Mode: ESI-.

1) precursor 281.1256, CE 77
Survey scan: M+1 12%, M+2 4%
71.0135 | 232 (C3H3O2-); 79.9572 | 350; 80.9650 | 457; 108.0453 | 162 (C6H6NO-); 148.0517 | 624 (C7H6N3O-)
166.0621 | 862 (C7H8N3O2-); 202.0984 | 298 (C11H12N3O-); 245.1036 | 234 (C12H13N4O2-); 263.1147 | 1000 (C12H15N4O3-); 264.1179 | 144
Which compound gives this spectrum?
Ion formula probably C12H17N4O4-. It comes off at 14.2 min.

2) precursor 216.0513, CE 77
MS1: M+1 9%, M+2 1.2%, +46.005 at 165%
79.9572 | 140; 82.0296 | 244 (C4H4NO-); 84.0453 | 1000 (C4H6NO-); 88.0403 | 155 (C3H6NO2-); 126.0559 | 848 (C6H8NO2-)
128.0352 | 515 (C5H6NO3-); 154.0507 | 459 (C7H8NO3-); 172.0614 | 274 (C7H10NO4-); 198.0407 | 408 (C8H8NO5-); 216.0512 | 135 (C8H10NO6- (precursor))
Identity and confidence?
Ion formula probably C8H10NO6-. This ion alone may not settle the call. It comes off at 14.3 min.

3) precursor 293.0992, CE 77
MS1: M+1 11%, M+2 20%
70.0296 | 216 (C3H4NO-); 72.0088 | 251 (C2H2NO2-); 80.9650 | 477; 113.0356 | 514 (C4H5N2O2-); 114.0195 | 927 (C4H4NO3-)
131.0461 | 1000 (C4H7N2O3-); 132.0300 | 310 (C4H6NO4-); 220.1465 | 323; 221.1543 | 569; 236.1050 | 214
What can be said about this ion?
C10H17N2O8-; most likely C10H18N2O8 as [M-H]-. No structure assigned. It comes off at 14.2 min.

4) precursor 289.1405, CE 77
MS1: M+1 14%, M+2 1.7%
71.0135 | 188 (C3H3O2-); 72.9929 | 246 (C2HO3-); 87.0086 | 165 (C3H3O3-); 124.0402 | 242 (C6H6NO2-); 126.0559 | 198 (C6H8NO2-)
131.0824 | 322 (C5H11N2O2-); 184.0978 | 211 (C9H14NO3-); 201.1243 | 1000 (C9H17N2O3-); 253.1190 | 171 (C12H17N2O4-); 289.1402 | 266 (C12H21N2O6- (precursor))
Identity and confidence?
Ion formula C12H21N2O6-; adduct and structure open. It comes off at 14.3 min.

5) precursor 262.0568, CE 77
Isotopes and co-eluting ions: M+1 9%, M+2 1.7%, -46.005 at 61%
70.0295 | 375 (C3H4NO-); 71.0135 | 143 (C3H3O2-); 85.0293 | 979 (C4H5O2-); 87.0086 | 144 (C3H3O3-); 96.0090 | 148 (C4H2NO2-)
96.0454 | 173 (C5H6NO-); 98.0245 | 146 (C4H4NO2-); 129.0192 | 343 (C5H5O4-); 142.0144 | 1000 (C5H4NO4-); 172.0248 | 138 (C6H6NO5-)
Best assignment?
Ion formula C9H12NO8-; adduct and structure open. It comes off at 14.3 min.

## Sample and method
Organism listed for the study: Mus musculus
MS platform: Thermo Q Exactive Orbitrap
Study design: Germ-free NOD mice were colonized with stool microbiota from human trial participants who did or did not respond to short-chain fatty acid biotherapy. Stool metabolomes of the pups were compared between mice receiving responder and non-responder microbiota.
Sample: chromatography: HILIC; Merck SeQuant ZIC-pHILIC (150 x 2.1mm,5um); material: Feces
Data set: Human to mouse microbiota transfer model demonstrates disease-modifying effects of the short-chain fatty acid biotherapy modified microbiota
Accession: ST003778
